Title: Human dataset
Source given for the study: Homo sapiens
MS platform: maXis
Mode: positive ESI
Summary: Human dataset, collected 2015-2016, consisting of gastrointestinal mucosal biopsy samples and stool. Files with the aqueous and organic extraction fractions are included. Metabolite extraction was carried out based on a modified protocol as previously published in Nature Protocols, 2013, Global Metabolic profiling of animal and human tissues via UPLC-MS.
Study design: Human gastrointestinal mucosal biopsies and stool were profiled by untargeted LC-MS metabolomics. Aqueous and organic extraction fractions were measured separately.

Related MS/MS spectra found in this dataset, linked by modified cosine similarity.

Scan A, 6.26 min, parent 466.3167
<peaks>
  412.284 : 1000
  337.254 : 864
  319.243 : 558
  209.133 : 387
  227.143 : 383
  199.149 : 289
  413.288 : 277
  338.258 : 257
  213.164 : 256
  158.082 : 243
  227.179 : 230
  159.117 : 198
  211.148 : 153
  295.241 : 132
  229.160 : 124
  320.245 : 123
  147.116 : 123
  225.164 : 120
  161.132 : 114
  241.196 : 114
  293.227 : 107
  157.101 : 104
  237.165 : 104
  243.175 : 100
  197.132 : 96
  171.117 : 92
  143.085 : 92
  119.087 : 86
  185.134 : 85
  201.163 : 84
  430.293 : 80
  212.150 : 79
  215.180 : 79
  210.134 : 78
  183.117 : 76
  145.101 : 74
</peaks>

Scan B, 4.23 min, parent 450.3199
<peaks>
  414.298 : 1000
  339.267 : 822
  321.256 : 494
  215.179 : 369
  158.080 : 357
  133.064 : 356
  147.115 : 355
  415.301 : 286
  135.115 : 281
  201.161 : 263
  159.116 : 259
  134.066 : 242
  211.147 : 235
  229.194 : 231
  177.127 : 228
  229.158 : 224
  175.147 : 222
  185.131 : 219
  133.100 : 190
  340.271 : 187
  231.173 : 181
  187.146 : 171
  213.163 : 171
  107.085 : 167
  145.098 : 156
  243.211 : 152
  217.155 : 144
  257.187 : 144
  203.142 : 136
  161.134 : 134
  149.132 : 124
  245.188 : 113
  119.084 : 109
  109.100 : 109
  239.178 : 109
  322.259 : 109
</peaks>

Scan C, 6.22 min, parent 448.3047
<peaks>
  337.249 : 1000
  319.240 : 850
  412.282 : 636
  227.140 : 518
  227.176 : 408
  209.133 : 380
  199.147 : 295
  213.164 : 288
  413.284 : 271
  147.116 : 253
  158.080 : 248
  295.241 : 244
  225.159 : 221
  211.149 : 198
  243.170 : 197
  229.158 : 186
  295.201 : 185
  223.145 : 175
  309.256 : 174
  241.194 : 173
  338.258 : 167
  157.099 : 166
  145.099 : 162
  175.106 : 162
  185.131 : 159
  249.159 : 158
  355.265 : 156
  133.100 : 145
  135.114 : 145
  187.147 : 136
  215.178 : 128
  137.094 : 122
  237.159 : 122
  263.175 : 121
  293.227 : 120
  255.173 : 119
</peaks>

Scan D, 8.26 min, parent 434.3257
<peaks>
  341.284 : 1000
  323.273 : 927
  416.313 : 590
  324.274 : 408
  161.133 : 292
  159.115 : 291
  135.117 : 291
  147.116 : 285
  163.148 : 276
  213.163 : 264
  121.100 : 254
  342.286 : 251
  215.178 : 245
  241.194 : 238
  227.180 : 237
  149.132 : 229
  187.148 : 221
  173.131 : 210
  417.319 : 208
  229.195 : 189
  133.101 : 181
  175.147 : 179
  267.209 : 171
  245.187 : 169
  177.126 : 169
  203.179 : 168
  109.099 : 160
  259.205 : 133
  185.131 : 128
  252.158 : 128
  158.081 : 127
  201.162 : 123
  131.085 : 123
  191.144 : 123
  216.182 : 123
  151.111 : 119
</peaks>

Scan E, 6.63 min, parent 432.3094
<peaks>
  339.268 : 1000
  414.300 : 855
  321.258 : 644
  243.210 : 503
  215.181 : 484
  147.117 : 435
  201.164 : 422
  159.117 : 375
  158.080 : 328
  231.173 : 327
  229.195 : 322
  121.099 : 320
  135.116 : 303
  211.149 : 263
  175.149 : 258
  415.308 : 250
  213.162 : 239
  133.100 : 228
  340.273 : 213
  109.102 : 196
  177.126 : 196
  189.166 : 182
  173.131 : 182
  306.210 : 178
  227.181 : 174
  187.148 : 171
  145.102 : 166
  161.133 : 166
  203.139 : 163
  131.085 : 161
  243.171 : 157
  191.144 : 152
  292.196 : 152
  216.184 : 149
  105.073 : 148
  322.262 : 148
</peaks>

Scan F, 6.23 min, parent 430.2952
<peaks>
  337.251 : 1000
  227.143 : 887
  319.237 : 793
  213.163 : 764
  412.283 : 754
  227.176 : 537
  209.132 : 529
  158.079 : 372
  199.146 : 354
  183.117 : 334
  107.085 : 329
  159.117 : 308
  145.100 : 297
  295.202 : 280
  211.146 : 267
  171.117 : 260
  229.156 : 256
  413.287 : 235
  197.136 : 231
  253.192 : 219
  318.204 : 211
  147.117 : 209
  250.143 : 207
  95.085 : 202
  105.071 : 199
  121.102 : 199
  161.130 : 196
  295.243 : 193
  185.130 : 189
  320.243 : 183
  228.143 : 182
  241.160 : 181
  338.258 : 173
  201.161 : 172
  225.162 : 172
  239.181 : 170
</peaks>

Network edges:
D = E +H2 (2.016)
B = E +H2O (18.011)
E = F +H2 (2.014)
B = C +H2 (2.015)
A = F +H4O2 (36.022)

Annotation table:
D: Tentative: Glycolithocholic acid (C26H43NO4, [M+H]+), CC(CCC(=O)NCC(=O)O)C1CCC2C3CCC4CC(O)CCC4(C)C3CCC12C, or a close isomer. Belongs to Lipids and lipid-like molecules > Steroids and steroid derivatives.
E: The ion is C26H42NO4+. Likely class: Steroids and steroid derivatives.
B: Glycoursodeoxycholic acid, CC(CCC(=O)NCC(=O)O)C1CCC2C3C(O)CC4CC(O)CCC4(C)C3CCC12C or a close isomer (C26H43NO5, [M+H]+).
F: Assigned ions: 412.283 C26H38NO3+, 337.251 C24H33O+, 227.143 C16H19O+, 213.163 C16H21+. The ion is C26H40NO4+. Likely class: Steroids and steroid derivatives.
C: Fragments: 337.249 C24H33O+, 319.240 C24H31+. The ion is C26H42NO5+.
A: Putatively glycocholic acid (C26H43NO6, [M+H]+): CC(CCC(O)=NCC(=O)O)C1CCC2C3C(O)CC4CC(O)CCC4(C)C3CC(O)C12C
